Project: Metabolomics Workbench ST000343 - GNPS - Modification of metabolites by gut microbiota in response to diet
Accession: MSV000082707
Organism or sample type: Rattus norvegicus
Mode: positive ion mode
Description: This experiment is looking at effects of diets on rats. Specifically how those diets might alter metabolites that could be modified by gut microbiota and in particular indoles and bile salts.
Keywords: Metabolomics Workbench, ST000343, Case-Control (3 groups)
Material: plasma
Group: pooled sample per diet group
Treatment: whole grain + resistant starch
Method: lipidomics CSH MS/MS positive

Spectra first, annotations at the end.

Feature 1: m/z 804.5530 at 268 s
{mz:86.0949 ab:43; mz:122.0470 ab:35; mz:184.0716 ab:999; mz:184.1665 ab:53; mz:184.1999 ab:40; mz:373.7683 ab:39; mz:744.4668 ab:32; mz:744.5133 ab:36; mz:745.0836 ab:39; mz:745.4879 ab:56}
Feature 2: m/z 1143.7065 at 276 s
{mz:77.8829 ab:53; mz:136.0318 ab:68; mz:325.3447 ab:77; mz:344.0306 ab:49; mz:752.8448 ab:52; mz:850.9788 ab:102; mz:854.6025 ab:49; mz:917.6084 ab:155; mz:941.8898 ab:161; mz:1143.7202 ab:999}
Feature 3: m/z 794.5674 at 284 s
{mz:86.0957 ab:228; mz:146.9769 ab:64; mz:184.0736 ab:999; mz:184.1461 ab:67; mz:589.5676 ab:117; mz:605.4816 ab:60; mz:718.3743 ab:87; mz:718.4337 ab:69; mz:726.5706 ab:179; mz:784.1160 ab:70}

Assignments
1 (804.5530): [M+H]+ of PC 38:7, C46H78NO8P (rule-based lipid annotation).
Peak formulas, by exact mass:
184.0716 C9H12O4+•
2 (1143.7065): Not annotated.
3 (794.5674): No annotation.
